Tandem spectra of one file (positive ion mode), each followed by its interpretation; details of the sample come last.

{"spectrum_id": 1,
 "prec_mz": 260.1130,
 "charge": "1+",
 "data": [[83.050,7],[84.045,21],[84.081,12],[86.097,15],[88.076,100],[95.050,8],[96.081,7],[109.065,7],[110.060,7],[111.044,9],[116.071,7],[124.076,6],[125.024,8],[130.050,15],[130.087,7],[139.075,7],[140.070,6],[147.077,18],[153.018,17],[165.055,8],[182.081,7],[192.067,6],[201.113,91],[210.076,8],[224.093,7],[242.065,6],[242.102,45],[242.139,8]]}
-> Ion formula probably C11H18NO6+. tR 52 s.
Annotated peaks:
  m/z 83.050 C5H7O+
  m/z 84.045 C4H6NO+
  m/z 84.081 C5H10N+
  m/z 86.097 C5H12N+
  m/z 88.076 C4H10NO+
  m/z 95.050 C6H7O+
  m/z 96.081 C6H10N+
  m/z 109.065 C7H9O+
  m/z 110.060 C6H8NO+
  m/z 111.044 C6H7O2+
  m/z 116.071 C5H10NO2+
  m/z 124.076 C7H10NO+
  m/z 125.024 C6H5O3+
  m/z 130.050 C5H8NO3+
  m/z 130.087 C6H12NO2+
  m/z 139.075 C8H11O2+
  m/z 140.070 C7H10NO2+
  m/z 165.055 C9H9O3+ (C2H9NO3 lost)
  m/z 182.081 C9H12NO3+ (C2H6O3 lost)
  m/z 192.067 C10H10NO3+ (CH8O3 lost)
  m/z 201.113 C10H17O4+ (CHNO2 lost)
  m/z 210.076 C10H12NO4+ (CH6O2 lost)
  m/z 224.093 C11H14NO4+ (2 H2O lost)
  m/z 242.102 C11H16NO5+ (H2O lost)

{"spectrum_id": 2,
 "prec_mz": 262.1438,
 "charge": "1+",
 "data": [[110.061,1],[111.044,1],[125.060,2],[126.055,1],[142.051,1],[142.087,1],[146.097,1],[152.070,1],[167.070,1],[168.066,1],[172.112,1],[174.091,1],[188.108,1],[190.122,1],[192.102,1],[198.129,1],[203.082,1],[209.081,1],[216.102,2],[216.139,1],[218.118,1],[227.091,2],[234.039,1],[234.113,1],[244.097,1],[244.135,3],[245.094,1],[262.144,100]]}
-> The ion is C15H20NO3+. tR 108 s.
Annotated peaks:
  m/z 110.061 C6H8NO+
  m/z 111.044 C6H7O2+
  m/z 125.060 C7H9O2+
  m/z 126.055 C6H8NO2+
  m/z 142.051 C6H8NO3+
  m/z 142.087 C7H12NO2+
  m/z 146.097 C10H12N+
  m/z 152.070 C8H10NO2+
  m/z 167.070 C9H11O3+ (C6H9N lost)
  m/z 168.066 C8H10NO3+ (C7H10 lost)
  m/z 172.112 C12H14N+ (C3H6O3 lost)
  m/z 174.091 C11H12NO+ (C4H8O2 lost)
  m/z 188.108 C12H14NO+ (C3H6O2 lost)
  m/z 192.102 C11H14NO2+ (C4H6O lost)
  m/z 216.102 C13H14NO2+ (C2H6O lost)
  m/z 216.139 C14H18NO+ (CH2O2 lost)
  m/z 218.118 C13H16NO2+ (C2H4O lost)
  m/z 234.113 C13H16NO3+ (C2H4 lost)
  m/z 244.135 C15H18NO2+ (H2O lost)
  m/z 262.144 precursor

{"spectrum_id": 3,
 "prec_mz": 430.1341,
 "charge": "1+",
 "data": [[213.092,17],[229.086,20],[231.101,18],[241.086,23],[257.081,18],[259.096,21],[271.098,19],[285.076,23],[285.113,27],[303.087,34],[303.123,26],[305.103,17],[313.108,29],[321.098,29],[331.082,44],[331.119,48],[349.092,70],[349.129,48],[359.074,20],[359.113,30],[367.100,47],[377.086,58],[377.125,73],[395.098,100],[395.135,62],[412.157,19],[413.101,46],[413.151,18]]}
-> Likely formula C18H20O11 ([M+NH4]+, ion C18H24NO11+). tR 142 s.
Annotated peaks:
  m/z 213.092 C14H13O2+
  m/z 241.086 C15H13O3+
  m/z 257.081 C15H13O4+
  m/z 271.098 C16H15O4+
  m/z 285.076 C16H13O5+
  m/z 285.113 C17H17O4+
  m/z 303.087 C16H15O6+
  m/z 303.123 C17H19O5+
  m/z 305.103 C16H17O6+
  m/z 321.098 C16H17O7+
  m/z 331.082 C17H15O7+ (CH9NO4 lost)
  m/z 349.092 C17H17O8+ (CH7NO3 lost)
  m/z 395.098 C18H19O10+ (H2O + NH3 lost)

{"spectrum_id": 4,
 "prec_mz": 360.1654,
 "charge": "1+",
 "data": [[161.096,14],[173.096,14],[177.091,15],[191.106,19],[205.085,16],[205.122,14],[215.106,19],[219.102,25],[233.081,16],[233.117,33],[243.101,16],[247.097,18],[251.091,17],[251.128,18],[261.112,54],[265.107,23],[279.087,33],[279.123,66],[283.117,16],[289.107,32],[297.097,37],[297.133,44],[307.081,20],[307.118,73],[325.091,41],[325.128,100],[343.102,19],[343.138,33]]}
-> Likely formula C16H22O8 ([M+NH4]+, ion C16H26NO8+). tR 235 s.
Annotated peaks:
  m/z 161.096 C11H13O+
  m/z 177.091 C11H13O2+
  m/z 191.106 C12H15O2+
  m/z 215.106 C14H15O2+
  m/z 219.102 C13H15O3+
  m/z 233.081 C13H13O4+
  m/z 247.097 C14H15O4+
  m/z 251.091 C13H15O5+
  m/z 251.128 C14H19O4+
  m/z 261.112 C15H17O4+ (CH9NO4 lost)
  m/z 265.107 C14H17O5+ (C2H9NO3 lost)
  m/z 279.087 C14H15O6+ (C2H11NO2 lost)
  m/z 279.123 C15H19O5+ (CH7NO3 lost)
  m/z 289.107 C16H17O5+ (H9NO3 lost)
  m/z 297.097 C14H17O7+ (C2H9NO lost)
  m/z 325.128 C16H21O7+ (H2O + NH3 lost)

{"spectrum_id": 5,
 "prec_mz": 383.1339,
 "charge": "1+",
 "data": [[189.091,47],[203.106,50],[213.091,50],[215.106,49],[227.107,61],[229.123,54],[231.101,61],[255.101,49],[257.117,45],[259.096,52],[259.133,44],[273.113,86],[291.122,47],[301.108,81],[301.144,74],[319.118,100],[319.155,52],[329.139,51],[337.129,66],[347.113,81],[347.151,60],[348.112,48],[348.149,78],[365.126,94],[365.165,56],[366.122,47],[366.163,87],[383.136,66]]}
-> Likely formula C18H22O9 ([M+H]+, ion C18H23O9+). tR 247 s.
Annotated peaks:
  m/z 189.091 C12H13O2+
  m/z 213.091 C14H13O2+
  m/z 227.107 C15H15O2+
  m/z 229.123 C15H17O2+
  m/z 257.117 C16H17O3+
  m/z 259.096 C15H15O4+
  m/z 273.113 C16H17O4+
  m/z 301.108 C17H17O5+ (CH6O4 lost)
  m/z 319.118 C17H19O6+ (CH2O2 + H2O lost)
  m/z 337.129 C17H21O7+ (CH2O2 lost)
  m/z 347.113 C18H19O7+ (2 H2O lost)
  m/z 383.136 precursor

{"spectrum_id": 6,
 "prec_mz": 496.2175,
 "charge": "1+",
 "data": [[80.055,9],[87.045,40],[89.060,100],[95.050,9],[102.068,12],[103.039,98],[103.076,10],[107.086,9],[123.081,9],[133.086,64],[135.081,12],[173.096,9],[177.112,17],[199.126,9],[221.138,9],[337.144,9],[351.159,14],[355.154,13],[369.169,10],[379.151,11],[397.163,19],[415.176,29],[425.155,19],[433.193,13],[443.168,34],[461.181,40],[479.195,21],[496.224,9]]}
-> Likely formula C24H30O10 ([M+NH4]+, ion C24H34NO10+). tR 334 s.
Annotated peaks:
  m/z 87.045 C4H7O2+
  m/z 89.060 C4H9O2+
  m/z 95.050 C6H7O+
  m/z 103.039 C4H7O3+
  m/z 103.076 C5H11O2+
  m/z 107.086 C8H11+
  m/z 123.081 C8H11O+
  m/z 133.086 C6H13O3+
  m/z 135.081 C9H11O+
  m/z 177.112 C8H17O4+
  m/z 337.144 C21H21O4+
  m/z 355.154 C21H23O5+
  m/z 415.176 C23H27O7+ (CH7NO3 lost)
  m/z 496.224 precursor

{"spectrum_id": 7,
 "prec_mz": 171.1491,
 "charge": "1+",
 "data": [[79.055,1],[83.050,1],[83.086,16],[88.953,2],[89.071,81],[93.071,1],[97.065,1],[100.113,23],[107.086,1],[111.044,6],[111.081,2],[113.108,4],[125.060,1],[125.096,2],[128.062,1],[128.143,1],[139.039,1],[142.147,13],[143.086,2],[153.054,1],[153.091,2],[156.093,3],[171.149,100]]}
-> Likely formula C9H18N2O ([M+H]+, ion C9H19N2O+). tR 335 s.
Annotated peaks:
  m/z 83.086 C6H11+ (C3H8N2O lost)
  m/z 89.071 C3H9N2O+ (C6H10 lost)
  m/z 100.113 C6H14N+ (C3H5NO lost)
  m/z 113.108 C6H13N2+ (C3H6O lost)
  m/z 171.149 precursor

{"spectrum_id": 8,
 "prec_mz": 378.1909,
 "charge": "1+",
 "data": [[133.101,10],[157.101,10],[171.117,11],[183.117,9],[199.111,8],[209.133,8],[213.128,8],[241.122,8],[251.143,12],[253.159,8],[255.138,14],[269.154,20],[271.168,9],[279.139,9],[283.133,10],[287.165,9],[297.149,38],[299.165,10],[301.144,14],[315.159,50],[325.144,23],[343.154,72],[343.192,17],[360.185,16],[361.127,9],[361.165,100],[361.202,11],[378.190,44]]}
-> Likely formula C20H24O6 ([M+NH4]+, ion C20H28NO6+). tR 406 s.
Annotated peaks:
  m/z 133.101 C10H13+
  m/z 171.117 C13H15+
  m/z 183.117 C14H15+
  m/z 199.111 C14H15O+
  m/z 209.133 C16H17+
  m/z 213.128 C15H17O+
  m/z 251.143 C18H19O+
  m/z 253.159 C18H21O+
  m/z 255.138 C17H19O2+
  m/z 269.154 C18H21O2+
  m/z 279.139 C19H19O2+ (CH9NO4 lost)
  m/z 283.133 C18H19O3+ (C2H9NO3 lost)
  m/z 287.165 C18H23O3+ (C2H5NO3 lost)
  m/z 297.149 C19H21O3+ (CH7NO3 lost)
  m/z 299.165 C19H23O3+ (CH5NO3 lost)
  m/z 301.144 C18H21O4+ (C2H7NO2 lost)
  m/z 325.144 C20H21O4+ (2 H2O + NH3 lost)
  m/z 343.154 C20H23O5+ (H2O + NH3 lost)
  m/z 361.165 C20H25O6+ (NH3 lost)
  m/z 378.190 precursor

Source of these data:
Source given for the study: environmental samples
Instrument: Q Exactive
Preparation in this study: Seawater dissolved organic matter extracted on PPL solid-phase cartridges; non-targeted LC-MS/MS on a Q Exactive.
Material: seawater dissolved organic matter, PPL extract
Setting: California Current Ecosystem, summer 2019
Extract: PPL solid-phase extraction
Dataset: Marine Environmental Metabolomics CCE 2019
